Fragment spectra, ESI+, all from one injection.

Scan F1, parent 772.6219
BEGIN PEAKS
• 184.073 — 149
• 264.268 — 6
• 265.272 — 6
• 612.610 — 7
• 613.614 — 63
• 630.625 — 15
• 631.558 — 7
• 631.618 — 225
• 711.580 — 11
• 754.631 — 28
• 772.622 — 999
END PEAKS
Level 3: PC O-36:2 | C44H86NO7P | [M+H]+. Sum composition; the individual chains are not resolved. tR 7.8 min.
Fragment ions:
- 772.622 = C44H87NO7P+ precursor
- 613.614 = C39H81O4+ (loss of C5H6NO3P)
- 184.073 = C5H15NO4P+

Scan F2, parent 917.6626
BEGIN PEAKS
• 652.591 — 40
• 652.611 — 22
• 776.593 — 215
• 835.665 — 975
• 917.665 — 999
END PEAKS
Unassigned. tR 7.9 min.

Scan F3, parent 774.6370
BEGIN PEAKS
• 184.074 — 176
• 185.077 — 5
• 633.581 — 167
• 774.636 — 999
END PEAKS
Lipid PC O-36:1 (C44H88NO7P, [M+H]+); chains and positions are not fixed. tR 8.0 min.
Fragment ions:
- 774.636 = C44H89NO7P+ precursor
- 633.581 = C41H77O4+ (loss of C3H12NO3P)
- 184.074 = C5H15NO4P+

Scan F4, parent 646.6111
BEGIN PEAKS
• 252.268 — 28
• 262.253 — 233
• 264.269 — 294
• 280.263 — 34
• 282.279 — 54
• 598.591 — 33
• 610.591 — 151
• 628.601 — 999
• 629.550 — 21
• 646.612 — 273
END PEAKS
Composition C42H80NO3+; not identified further. Likely class: Sphingolipids. tR 8.1 min.
Fragment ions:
- 646.612 = C42H80NO3+ precursor
- 628.601 = C42H78NO2+ (loss of H2O)
- 610.591 = C42H76NO+ (loss of 2 H2O)
- 282.279 = C18H36NO+
- 264.269 = C18H34N+
- 262.253 = C18H32N+

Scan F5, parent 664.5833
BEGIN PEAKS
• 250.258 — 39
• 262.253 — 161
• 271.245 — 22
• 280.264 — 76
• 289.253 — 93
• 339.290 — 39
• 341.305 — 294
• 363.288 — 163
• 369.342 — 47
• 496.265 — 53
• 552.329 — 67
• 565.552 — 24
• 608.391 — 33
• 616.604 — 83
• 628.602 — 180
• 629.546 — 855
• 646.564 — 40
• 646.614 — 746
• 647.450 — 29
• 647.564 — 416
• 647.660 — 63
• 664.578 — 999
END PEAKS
DG 18:0_20:3, C41H74O5, [M+NH4]+; diacylglycerol by its class-specific fragments. tR 8.3 min.
Fragment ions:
- 647.564 = C41H75O5+ (loss of NH3)
- 363.288 = C23H39O3+
- 341.305 = C21H41O3+
- 339.290 = C21H39O3+
- 289.253 = C20H33O+
- 280.264 = C18H34NO+
- 262.253 = C18H32N+

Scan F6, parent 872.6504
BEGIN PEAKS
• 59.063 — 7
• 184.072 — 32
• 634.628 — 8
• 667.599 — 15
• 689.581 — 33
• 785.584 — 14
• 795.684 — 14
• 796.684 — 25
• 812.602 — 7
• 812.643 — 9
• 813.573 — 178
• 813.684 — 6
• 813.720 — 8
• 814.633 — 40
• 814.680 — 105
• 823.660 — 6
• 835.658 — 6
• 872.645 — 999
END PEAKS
Lipid PC O-42:5 (C50H92NO7P, [M+Na]+); chains and positions are not fixed. tR 8.4 min.
Fragment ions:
- 872.645 = C50H92NNaO7P+ precursor
- 813.573 = C47H83NaO7P+ (loss of C3H9N)
- 184.072 = C9H12O4+•

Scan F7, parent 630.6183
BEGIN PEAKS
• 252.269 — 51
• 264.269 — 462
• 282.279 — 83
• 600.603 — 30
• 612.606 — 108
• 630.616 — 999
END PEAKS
Composition C42H80NO2+; not identified further. Likely class: Sphingolipids. tR 8.4 min.
Fragment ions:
- 630.616 = C42H80NO2+ precursor
- 612.606 = C42H78NO+ (loss of H2O)
- 282.279 = C18H36NO+
- 264.269 = C18H34N+
- 252.269 = C17H34N+

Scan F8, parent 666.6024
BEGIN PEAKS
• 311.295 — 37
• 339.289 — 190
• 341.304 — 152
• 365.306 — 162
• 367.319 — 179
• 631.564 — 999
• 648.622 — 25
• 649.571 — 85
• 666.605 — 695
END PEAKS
C41H80NO5+; most likely C41H76O5 as [M+NH4]+. No structure assigned. Likely class: Glycerolipids. tR 8.5 min.
Fragment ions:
- 666.605 = C41H80NO5+ precursor
- 631.564 = C41H75O4+ (loss of H2O + NH3)
- 367.319 = C23H43O3+
- 365.306 = C23H41O3+
- 341.304 = C21H41O3+
- 339.289 = C21H39O3+

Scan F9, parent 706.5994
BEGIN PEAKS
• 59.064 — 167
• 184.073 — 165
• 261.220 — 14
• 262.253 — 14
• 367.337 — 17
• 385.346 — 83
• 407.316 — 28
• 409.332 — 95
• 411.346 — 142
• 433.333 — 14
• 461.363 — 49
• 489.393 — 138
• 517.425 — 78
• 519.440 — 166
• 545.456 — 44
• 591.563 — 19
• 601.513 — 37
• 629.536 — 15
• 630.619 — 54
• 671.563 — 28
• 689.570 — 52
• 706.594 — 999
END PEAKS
Precursor ion composition C43H80NO6+; no structure assigned. tR 8.6 min.
Fragment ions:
- 706.594 = C43H80NO6+ precursor
- 689.570 = C43H77O6+ (loss of NH3)
- 671.563 = C43H75O5+ (loss of H2O + NH3)
- 545.456 = C35H61O4+ (loss of C8H19NO2)
- 519.440 = C33H59O4+ (loss of C10H21NO2)
- 517.425 = C33H57O4+ (loss of C10H23NO2)
- 489.393 = C31H53O4+
- 461.363 = C29H49O4+
- 433.333 = C27H45O4+
- 411.346 = C25H47O4+
- 409.332 = C25H45O4+
- 407.316 = C25H43O4+
- 385.346 = C27H45O+
- 367.337 = C27H43+
- 262.253 = C18H32N+
- 261.220 = C18H29O+
- 184.073 = C9H12O4+•

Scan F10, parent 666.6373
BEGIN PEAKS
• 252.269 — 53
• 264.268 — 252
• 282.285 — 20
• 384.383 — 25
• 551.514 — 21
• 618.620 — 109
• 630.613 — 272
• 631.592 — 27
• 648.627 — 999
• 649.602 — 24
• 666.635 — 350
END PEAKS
Lipid Cer 42:1;O3 (C42H83NO4, [M+H]+); chains and positions are not fixed. tR 8.7 min.
Fragment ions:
- 666.635 = C42H84NO4+ precursor
- 648.627 = C42H82NO3+ (loss of H2O)
- 618.620 = C41H80NO2+ (loss of CH4O2)
- 264.268 = C18H34N+
- 252.269 = C17H34N+

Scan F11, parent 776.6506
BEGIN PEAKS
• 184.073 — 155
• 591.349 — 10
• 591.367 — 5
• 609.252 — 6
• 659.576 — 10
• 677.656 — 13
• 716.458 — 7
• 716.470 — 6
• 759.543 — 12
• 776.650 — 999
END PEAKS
Level 3: PC O-36:0 | C44H90NO7P | [M+H]+. tR 8.7 min.
Fragment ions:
- 776.650 = C44H91NO7P+ precursor
- 659.576 = C39H80O5P+ (loss of C5H11NO2)
- 184.073 = C5H15NO4P+

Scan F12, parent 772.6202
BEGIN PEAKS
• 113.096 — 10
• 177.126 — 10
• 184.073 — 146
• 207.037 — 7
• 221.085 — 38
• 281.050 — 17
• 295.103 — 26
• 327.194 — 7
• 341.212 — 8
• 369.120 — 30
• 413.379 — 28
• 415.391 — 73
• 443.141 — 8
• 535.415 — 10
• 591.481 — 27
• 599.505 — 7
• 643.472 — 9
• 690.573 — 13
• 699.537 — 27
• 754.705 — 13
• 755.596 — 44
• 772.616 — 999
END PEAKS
Level 3: PC O-36:2 | C44H86NO7P | [M+H]+. Only the total of carbons and double bonds is known. tR 9.0 min.
Fragment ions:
- 772.616 = C44H87NO7P+ precursor
- 755.596 = C44H84O7P+ (loss of NH3)
- 643.472 = C36H68O7P+ (loss of C8H19N)
- 535.415 = C29H60O6P+
- 415.391 = C29H51O+
- 413.379 = C29H49O+
- 341.212 = C22H29O3+
- 184.073 = C5H15NO4P+
- 113.096 = C7H13O+

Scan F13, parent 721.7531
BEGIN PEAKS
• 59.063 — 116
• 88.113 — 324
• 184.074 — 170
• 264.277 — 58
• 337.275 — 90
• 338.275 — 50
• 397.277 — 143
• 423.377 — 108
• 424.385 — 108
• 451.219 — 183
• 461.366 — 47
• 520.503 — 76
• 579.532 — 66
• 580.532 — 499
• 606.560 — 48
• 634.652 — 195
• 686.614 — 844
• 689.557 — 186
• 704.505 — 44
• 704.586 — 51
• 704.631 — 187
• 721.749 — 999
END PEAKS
Not annotated. tR 9.0 min.

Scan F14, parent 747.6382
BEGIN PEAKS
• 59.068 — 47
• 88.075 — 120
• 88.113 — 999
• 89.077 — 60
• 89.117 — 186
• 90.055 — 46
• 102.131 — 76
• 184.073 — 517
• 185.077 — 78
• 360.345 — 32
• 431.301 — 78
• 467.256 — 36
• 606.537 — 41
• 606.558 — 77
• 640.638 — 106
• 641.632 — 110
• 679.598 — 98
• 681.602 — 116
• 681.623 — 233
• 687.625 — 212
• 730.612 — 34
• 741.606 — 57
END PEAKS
[M+H]+ of SM 37:0;O2, C42H87N2O6P (rule-based lipid annotation). Only the total of carbons and double bonds is known. tR 9.2 min.
Fragment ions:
- 606.558 = C35H77NO4P+ (loss of C7H11NO2)
- 184.073 = C5H15NO4P+
- 90.055 = C3H8NO2+
- 88.113 = C5H14N+
- 88.075 = C4H10NO+

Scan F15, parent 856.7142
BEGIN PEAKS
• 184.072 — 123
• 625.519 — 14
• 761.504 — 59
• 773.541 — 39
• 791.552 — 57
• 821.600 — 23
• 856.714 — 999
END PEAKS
Level 3: PC O-42:2 | C50H98NO7P | [M+H]+. tR 9.3 min.
Fragment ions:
- 856.714 = C50H99NO7P+ precursor
- 625.519 = C34H74O7P+
- 184.072 = C5H15NO4P+

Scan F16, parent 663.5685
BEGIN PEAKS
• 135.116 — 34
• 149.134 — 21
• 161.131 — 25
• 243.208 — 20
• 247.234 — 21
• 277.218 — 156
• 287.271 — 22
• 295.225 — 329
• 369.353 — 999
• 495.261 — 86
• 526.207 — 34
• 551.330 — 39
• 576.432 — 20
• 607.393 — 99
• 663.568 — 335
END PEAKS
Composition C45H75O3+; not identified further. This ion alone may not settle the call. tR 9.4 min.
Fragment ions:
- 663.568 = C45H75O3+ precursor
- 369.353 = C27H45+
- 295.225 = C18H31O3+
- 277.218 = C18H29O2+

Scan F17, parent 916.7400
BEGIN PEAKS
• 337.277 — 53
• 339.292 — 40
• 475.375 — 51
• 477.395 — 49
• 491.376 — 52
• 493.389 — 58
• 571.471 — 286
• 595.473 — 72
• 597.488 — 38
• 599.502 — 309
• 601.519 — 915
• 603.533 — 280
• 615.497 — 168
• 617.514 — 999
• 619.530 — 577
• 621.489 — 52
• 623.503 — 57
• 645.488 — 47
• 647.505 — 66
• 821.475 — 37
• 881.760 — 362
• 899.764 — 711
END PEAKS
Tentative composition C59H98NO6+. tR 9.6 min.
Fragment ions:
- 647.505 = C43H67O4+
- 645.488 = C43H65O4+
- 623.503 = C41H67O4+
- 621.489 = C41H65O4+
- 619.530 = C39H71O5+
- 617.514 = C39H69O5+
- 615.497 = C39H67O5+
- 603.533 = C39H71O4+
- 601.519 = C39H69O4+
- 599.502 = C39H67O4+
- 595.473 = C39H63O4+
- 571.471 = C37H63O4+
- 493.389 = C30H53O5+
- 477.395 = C30H53O4+
- 475.375 = C30H51O4+

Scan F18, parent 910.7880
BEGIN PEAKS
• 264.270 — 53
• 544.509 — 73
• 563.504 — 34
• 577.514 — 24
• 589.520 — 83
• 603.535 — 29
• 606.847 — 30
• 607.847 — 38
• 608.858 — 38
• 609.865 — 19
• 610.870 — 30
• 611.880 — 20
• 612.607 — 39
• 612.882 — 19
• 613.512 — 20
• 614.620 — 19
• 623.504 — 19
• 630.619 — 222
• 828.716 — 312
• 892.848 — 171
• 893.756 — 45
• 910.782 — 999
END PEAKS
Composition C58H104NO6+; not identified further. tR 10.3 min.
Fragment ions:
- 910.782 = C58H104NO6+ precursor
- 893.756 = C58H101O6+ (loss of NH3)
- 828.716 = C53H96O6+•
- 630.619 = C42H80NO2+
- 623.504 = C41H67O4+
- 614.620 = C42H80NO+
- 612.607 = C42H78NO+
- 603.535 = C39H71O4+
- 589.520 = C38H69O4+
- 563.504 = C36H67O4+
- 544.509 = C36H66NO2+
- 264.270 = C18H34N+

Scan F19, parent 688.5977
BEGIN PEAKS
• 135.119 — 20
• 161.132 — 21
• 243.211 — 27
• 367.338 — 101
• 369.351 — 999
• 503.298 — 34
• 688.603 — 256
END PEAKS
Level 3: C47H74O2 | [M+NH4]+ | CE 20:5 or isomer. tR 10.4 min.
Fragment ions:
- 688.603 = C47H78NO2+ precursor
- 369.351 = C27H45+
- 243.211 = C18H27+
- 161.132 = C12H17+

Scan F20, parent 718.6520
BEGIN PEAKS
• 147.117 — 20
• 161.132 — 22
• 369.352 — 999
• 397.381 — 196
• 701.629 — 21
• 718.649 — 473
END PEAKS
Lipid: CE 22:4 (C49H80O2, [M+NH4]+). tR 10.8 min.
Fragment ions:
- 718.649 = C49H84NO2+ precursor
- 397.381 = C29H49+
- 369.352 = C27H45+

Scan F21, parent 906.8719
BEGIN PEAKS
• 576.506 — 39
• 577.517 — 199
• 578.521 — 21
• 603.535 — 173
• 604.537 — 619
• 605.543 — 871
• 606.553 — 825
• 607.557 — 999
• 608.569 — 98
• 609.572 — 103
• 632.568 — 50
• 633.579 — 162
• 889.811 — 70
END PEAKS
Not annotated. tR 10.8 min.

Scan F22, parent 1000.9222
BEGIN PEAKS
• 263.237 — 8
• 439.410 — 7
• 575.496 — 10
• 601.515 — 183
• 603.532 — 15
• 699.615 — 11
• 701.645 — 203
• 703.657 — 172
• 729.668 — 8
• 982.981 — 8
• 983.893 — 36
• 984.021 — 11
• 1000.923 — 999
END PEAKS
triacylglycerol; TG 61:3; C64H118O6; [M+NH4]+. Sum composition; the individual chains are not resolved. tR 11.5 min.
Fragment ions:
- 1000.923 = C64H122NO6+ precursor
- 703.657 = C46H87O4+
- 701.645 = C46H85O4+
- 603.532 = C39H71O4+

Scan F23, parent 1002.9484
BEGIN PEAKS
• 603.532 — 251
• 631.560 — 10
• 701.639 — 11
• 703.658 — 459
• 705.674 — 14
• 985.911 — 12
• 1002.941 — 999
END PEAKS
Tentative composition C64H124NO6+. tR 11.7 min.
Fragment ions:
- 1002.941 = C64H124NO6+ precursor
- 703.658 = C46H87O4+
- 603.532 = C39H71O4+

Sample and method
Sample origin: Homo sapiens
Method: positive mode
Clinical group: Sudden Infant Death Syndrome
Material: postmortem serum
Dataset: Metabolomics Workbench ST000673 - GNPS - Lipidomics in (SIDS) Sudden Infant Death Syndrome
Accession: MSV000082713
